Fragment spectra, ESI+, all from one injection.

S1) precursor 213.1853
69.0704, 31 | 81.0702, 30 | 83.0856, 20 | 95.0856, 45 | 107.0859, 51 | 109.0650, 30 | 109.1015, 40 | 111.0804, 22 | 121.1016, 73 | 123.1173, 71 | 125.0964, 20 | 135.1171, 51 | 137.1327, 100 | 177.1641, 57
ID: C13H25O2+; most likely C13H24O2 as [M+H]+. No structure assigned. Estimated probability 0.98. Retention 283 s.
Peak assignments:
- 69.0704 = C5H9+
- 81.0702 = C6H9+
- 83.0856 = C6H11+
- 95.0856 = C7H11+
- 107.0859 = C8H11+
- 109.0650 = C7H9O+
- 109.1015 = C8H13+
- 111.0804 = C7H11O+
- 123.1173 = C9H15+ (loss of C4H10O2)
- 125.0964 = C8H13O+ (loss of C5H12O)
- 135.1171 = C10H15+ (loss of C3H10O2)
- 137.1327 = C10H17+ (loss of C3H8O2)
- 177.1641 = C13H21+ (loss of 2 H2O)

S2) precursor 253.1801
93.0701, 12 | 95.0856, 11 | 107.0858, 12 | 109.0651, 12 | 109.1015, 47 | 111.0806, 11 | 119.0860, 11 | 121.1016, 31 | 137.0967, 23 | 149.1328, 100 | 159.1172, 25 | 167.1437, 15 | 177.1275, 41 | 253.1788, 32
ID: C15H25O3+; most likely C15H24O3 as [M+H]+. No structure assigned. Estimated probability 0.88. Retention 264 s.
Peak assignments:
- 93.0701 = C7H9+
- 95.0856 = C7H11+
- 107.0858 = C8H11+
- 109.0651 = C7H9O+
- 109.1015 = C8H13+
- 111.0806 = C7H11O+
- 119.0860 = C9H11+
- 121.1016 = C9H13+
- 137.0967 = C9H13O+
- 149.1328 = C11H17+
- 159.1172 = C12H15+ (loss of C3H10O3)
- 167.1437 = C11H19O+ (loss of C4H6O2)
- 177.1275 = C12H17O+ (loss of C3H8O2)
- 253.1788 = precursor

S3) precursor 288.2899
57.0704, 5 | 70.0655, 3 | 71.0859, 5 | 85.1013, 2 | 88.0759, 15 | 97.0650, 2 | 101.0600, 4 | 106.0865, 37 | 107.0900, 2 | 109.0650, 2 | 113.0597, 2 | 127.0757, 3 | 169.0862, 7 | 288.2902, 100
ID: Ion formula C17H38NO2+; adduct and structure open. Estimated probability 1.00. Retention 279 s.
Peak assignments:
- 57.0704 = C4H9+
- 71.0859 = C5H11+
- 85.1013 = C6H13+
- 97.0650 = C6H9O+
- 101.0600 = C5H9O2+
- 288.2902 = precursor

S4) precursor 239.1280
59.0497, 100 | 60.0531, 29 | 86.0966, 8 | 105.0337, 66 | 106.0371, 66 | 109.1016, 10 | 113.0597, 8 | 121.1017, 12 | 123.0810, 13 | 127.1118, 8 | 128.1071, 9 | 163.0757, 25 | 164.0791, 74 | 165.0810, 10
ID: C13H19O4+; most likely C13H18O4 as [M+H]+. No structure assigned. Likely class: Benzene and substituted derivatives. Estimated probability 0.92. Retention 242 s.
Peak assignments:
- 59.0497 = C3H7O+
- 105.0337 = C7H5O+
- 109.1016 = C8H13+
- 113.0597 = C6H9O2+
- 121.1017 = C9H13+
- 127.1118 = C8H15O+
- 163.0757 = C10H11O2+ (loss of C3H8O2)

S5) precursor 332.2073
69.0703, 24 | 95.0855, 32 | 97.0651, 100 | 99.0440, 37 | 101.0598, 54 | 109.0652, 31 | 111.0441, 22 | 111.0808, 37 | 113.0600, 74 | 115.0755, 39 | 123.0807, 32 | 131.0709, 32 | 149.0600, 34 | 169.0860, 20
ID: Ion formula C16H30NO6+; adduct and structure open. Estimated probability 0.97. Retention 246 s.
Peak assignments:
- 69.0703 = C5H9+
- 95.0855 = C7H11+
- 97.0651 = C6H9O+
- 99.0440 = C5H7O2+
- 101.0598 = C5H9O2+
- 109.0652 = C7H9O+
- 111.0441 = C6H7O2+
- 111.0808 = C7H11O+
- 113.0600 = C6H9O2+
- 115.0755 = C6H11O2+
- 131.0709 = C6H11O3+
- 149.0600 = C9H9O2+
- 169.0860 = C9H13O3+

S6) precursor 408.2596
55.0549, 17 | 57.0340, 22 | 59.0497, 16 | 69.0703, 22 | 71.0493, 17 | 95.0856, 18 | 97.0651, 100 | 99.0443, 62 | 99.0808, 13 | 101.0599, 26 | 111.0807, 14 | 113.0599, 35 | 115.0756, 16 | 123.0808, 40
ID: C19H38NO8+; most likely C19H34O8 as [M+NH4]+. No structure assigned. Estimated probability 0.95. Retention 246 s.
Peak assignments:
- 55.0549 = C4H7+
- 57.0340 = C3H5O+
- 59.0497 = C3H7O+
- 69.0703 = C5H9+
- 71.0493 = C4H7O+
- 95.0856 = C7H11+
- 97.0651 = C6H9O+
- 99.0443 = C5H7O2+
- 99.0808 = C6H11O+
- 101.0599 = C5H9O2+
- 111.0807 = C7H11O+
- 113.0599 = C6H9O2+
- 115.0756 = C6H11O2+

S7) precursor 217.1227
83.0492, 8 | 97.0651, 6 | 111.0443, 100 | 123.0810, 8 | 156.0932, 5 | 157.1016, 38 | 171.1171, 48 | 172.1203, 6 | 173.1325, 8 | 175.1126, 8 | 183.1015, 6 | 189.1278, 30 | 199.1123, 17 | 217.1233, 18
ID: Ion formula C14H17O2+; adduct and structure open. Estimated probability 1.00. Retention 275 s.
Peak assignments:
- 83.0492 = C5H7O+
- 97.0651 = C6H9O+
- 111.0443 = C6H7O2+
- 157.1016 = C12H13+ (loss of C2H4O2)
- 171.1171 = C13H15+ (loss of CH2O2)
- 173.1325 = C13H17+ (loss of CO2)
- 175.1126 = C12H15O+ (loss of C2H2O)
- 189.1278 = C13H17O+ (loss of CO)
- 199.1123 = C14H15O+ (loss of H2O)
- 217.1233 = precursor

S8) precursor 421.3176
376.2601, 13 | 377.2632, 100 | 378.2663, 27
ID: No annotation. Retention 294 s.

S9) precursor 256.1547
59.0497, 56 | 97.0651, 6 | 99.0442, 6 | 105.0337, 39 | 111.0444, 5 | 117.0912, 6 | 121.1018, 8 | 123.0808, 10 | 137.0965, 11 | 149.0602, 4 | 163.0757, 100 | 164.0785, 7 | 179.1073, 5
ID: C13H22NO4+; most likely C13H18O4 as [M+NH4]+. No structure assigned. Likely class: Benzene and substituted derivatives. Estimated probability 0.95. Retention 242 s.
Chance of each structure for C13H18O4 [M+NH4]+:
- 1-(2-hydroxypropoxy)propan-2-yl benzoate, CC(O)COCC(C)OC(=O)c1ccccc1 (13%)
- 1-(1-hydroxypropan-2-yloxy)propan-2-yl benzoate, CC(CO)OCC(C)OC(=O)c1ccccc1 (10%)
- 2-(2-hydroxypropoxy)propyl benzoate, CC(O)COC(C)COC(=O)c1ccccc1 (4%)
- 2-(1-hydroxypropan-2-yloxy)propyl benzoate, CC(CO)OC(C)COC(=O)c1ccccc1 (3%)
- none of these (70%)
Peak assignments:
- 59.0497 = C3H7O+
- 97.0651 = C6H9O+
- 99.0442 = C5H7O2+
- 105.0337 = C7H5O+
- 111.0444 = C6H7O2+
- 117.0912 = C6H13O2+
- 121.1018 = C9H13+
- 137.0965 = C9H13O+
- 163.0757 = C10H11O2+ (loss of C3H11NO2)
- 179.1073 = C11H15O2+ (loss of C2H7NO2)

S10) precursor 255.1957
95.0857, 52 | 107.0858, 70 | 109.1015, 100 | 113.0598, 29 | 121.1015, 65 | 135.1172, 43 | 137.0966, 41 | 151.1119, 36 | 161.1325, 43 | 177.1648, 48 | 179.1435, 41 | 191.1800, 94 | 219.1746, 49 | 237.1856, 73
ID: Ion formula C15H27O3+; adduct and structure open. Estimated probability 1.00. Retention 285 s.
Peak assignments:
- 95.0857 = C7H11+
- 107.0858 = C8H11+
- 109.1015 = C8H13+
- 113.0598 = C6H9O2+
- 121.1015 = C9H13+
- 135.1172 = C10H15+
- 137.0966 = C9H13O+
- 151.1119 = C10H15O+
- 161.1325 = C12H17+ (loss of C3H10O3)
- 177.1648 = C13H21+ (loss of C2H6O3)
- 179.1435 = C12H19O+ (loss of C3H8O2)
- 191.1800 = C14H23+ (loss of CH2O2 + H2O)
- 219.1746 = C15H23O+ (loss of 2 H2O)
- 237.1856 = C15H25O2+ (loss of H2O)

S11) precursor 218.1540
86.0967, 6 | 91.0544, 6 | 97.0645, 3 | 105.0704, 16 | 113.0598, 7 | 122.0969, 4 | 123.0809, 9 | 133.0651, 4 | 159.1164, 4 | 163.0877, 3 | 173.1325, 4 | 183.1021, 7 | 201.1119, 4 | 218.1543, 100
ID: Ion formula C14H20NO+; adduct and structure open. Estimated probability 0.99. Retention 260 s.
Peak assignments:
- 86.0967 = C5H12N+
- 91.0544 = C7H7+
- 97.0645 = C6H9O+
- 105.0704 = C8H9+
- 122.0969 = C8H12N+ (loss of C6H8O)
- 133.0651 = C9H9O+ (loss of C5H11N)
- 159.1164 = C12H15+ (loss of C2H5NO)
- 173.1325 = C13H17+ (loss of CH3NO)
- 218.1543 = precursor

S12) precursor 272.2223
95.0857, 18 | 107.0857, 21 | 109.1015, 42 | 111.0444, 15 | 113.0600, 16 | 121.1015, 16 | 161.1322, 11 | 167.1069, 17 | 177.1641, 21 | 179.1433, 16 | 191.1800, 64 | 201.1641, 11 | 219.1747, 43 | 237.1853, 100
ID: C15H30NO3+; most likely C15H26O3 as [M+NH4]+. No structure assigned. Estimated probability 0.97. Retention 285 s.
Peak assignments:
- 95.0857 = C7H11+
- 107.0857 = C8H11+
- 109.1015 = C8H13+
- 111.0444 = C6H7O2+
- 113.0600 = C6H9O2+
- 121.1015 = C9H13+
- 161.1322 = C12H17+
- 177.1641 = C13H21+ (loss of C2H9NO3)
- 179.1433 = C12H19O+ (loss of C3H11NO2)
- 191.1800 = C14H23+ (loss of CH7NO3)
- 201.1641 = C15H21+ (loss of H9NO3)
- 219.1747 = C15H23O+ (loss of 2 H2O + NH3)
- 237.1853 = C15H25O2+ (loss of H2O + NH3)

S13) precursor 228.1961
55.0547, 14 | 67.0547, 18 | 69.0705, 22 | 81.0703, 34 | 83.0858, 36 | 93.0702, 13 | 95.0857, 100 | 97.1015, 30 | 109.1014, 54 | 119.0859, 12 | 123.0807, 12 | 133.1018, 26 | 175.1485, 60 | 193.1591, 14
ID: Ion formula C13H26NO2+; adduct and structure open. Likely class: Fatty Acyls. Estimated probability 1.00. Retention 259 s.
Peak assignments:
- 55.0547 = C4H7+
- 67.0547 = C5H7+
- 69.0705 = C5H9+
- 81.0703 = C6H9+
- 83.0858 = C6H11+
- 93.0702 = C7H9+
- 95.0857 = C7H11+
- 97.1015 = C7H13+
- 109.1014 = C8H13+
- 119.0859 = C9H11+
- 133.1018 = C10H13+ (loss of C3H13NO2)
- 175.1485 = C13H19+ (loss of 2 H2O + NH3)
- 193.1591 = C13H21O+ (loss of H2O + NH3)

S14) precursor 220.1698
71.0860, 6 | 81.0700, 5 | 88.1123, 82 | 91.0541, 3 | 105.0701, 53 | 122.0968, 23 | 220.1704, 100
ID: C14H22NO+; most likely C14H21NO as [M+H]+. No structure assigned. Estimated probability 0.99. Retention 274 s.
Peak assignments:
- 71.0860 = C5H11+
- 81.0700 = C6H9+
- 88.1123 = C5H14N+
- 91.0541 = C7H7+
- 105.0701 = C8H9+
- 122.0968 = C8H12N+ (loss of C6H10O)
- 220.1704 = precursor

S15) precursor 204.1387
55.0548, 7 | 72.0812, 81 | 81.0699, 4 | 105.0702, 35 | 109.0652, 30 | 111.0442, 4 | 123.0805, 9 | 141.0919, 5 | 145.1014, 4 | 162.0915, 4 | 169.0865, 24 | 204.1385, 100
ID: Ion formula C13H18NO+; adduct and structure open. Estimated probability 1.00. Retention 262 s.
Peak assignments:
- 55.0548 = C4H7+
- 72.0812 = C4H10N+
- 81.0699 = C6H9+
- 105.0702 = C8H9+ (loss of C5H9NO)
- 109.0652 = C7H9O+ (loss of C6H9N)
- 145.1014 = C11H13+ (loss of C2H5NO)
- 162.0915 = C10H12NO+ (loss of C3H6)
- 204.1385 = precursor

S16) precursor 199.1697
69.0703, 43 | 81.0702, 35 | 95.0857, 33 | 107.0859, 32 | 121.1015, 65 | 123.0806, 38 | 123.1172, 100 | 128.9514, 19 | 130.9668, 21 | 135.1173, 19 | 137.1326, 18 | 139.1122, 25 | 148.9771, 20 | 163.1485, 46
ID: C12H23O2+; most likely C12H22O2 as [M+H]+. No structure assigned. Estimated probability 0.99. Retention 261 s.
Peak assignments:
- 69.0703 = C5H9+
- 81.0702 = C6H9+
- 95.0857 = C7H11+
- 107.0859 = C8H11+ (loss of C4H12O2)
- 121.1015 = C9H13+ (loss of C3H10O2)
- 123.1172 = C9H15+ (loss of C3H8O2)
- 135.1173 = C10H15+ (loss of C2H8O2)
- 137.1326 = C10H17+ (loss of C2H6O2)
- 139.1122 = C9H15O+ (loss of C3H8O)
- 163.1485 = C12H19+ (loss of 2 H2O)

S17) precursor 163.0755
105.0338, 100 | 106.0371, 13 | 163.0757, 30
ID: Ion formula C10H11O2+; adduct and structure open. Possibly formed in the source. Estimated probability 1.00. Retention 242 s.
Peak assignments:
- 105.0338 = C7H5O+ (loss of C3H6O)
- 163.0757 = precursor

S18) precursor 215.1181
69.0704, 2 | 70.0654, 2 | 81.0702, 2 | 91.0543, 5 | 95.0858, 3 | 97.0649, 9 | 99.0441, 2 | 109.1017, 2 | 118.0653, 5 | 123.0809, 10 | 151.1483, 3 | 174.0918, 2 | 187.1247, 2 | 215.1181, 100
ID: C13H15N2O+; most likely C13H14N2O as [M+H]+. No structure assigned. Estimated probability 0.94. Retention 253 s.
Chance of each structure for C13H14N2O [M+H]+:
- 4-benzylidene-2-propan-2-yl-1H-imidazol-5-one, CC(C)C1=NC(=Cc2ccccc2)C(=O)N1 (17%)
- 4-benzylidene-2-propyl-1H-imidazol-5-one, CCCC1=NC(=Cc2ccccc2)C(=O)N1 (6%)
- none of these (77%)
Peak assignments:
- 69.0704 = C5H9+
- 70.0654 = C4H8N+
- 81.0702 = C6H9+
- 91.0543 = C7H7+
- 95.0858 = C7H11+
- 97.0649 = C6H9O+
- 118.0653 = C8H8N+ (loss of C5H7NO)
- 174.0918 = C11H12NO+ (loss of C2H3N)
- 215.1181 = precursor

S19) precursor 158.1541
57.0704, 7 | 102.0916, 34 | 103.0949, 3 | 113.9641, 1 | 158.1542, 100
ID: C9H20NO+; most likely C9H19NO as [M+H]+. No structure assigned. Estimated probability 0.98. Retention 255 s.
Peak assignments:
- 57.0704 = C4H9+
- 102.0916 = C5H12NO+ (loss of C4H8)
- 158.1542 = precursor

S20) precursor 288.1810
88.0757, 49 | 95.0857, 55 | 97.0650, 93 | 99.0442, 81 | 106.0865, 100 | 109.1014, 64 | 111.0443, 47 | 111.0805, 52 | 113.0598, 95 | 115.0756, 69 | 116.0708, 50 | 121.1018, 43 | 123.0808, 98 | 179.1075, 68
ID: Ion formula C14H26NO5+; adduct and structure open. Estimated probability 1.00. Retention 275 s.
Peak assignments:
- 95.0857 = C7H11+
- 97.0650 = C6H9O+
- 99.0442 = C5H7O2+
- 109.1014 = C8H13+
- 111.0443 = C6H7O2+
- 111.0805 = C7H11O+
- 113.0598 = C6H9O2+
- 115.0756 = C6H11O2+
- 121.1018 = C9H13+
- 179.1075 = C11H15O2+

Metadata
Sample origin: Homo sapiens
Mass spectrometer: Q Exactive
Treatment: hydrogen peroxide bleaching
Material: tooth crown (enamel and dentin)
Method: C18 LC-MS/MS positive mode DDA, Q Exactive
Data set: phase 3 300 human teeth samples
Tags: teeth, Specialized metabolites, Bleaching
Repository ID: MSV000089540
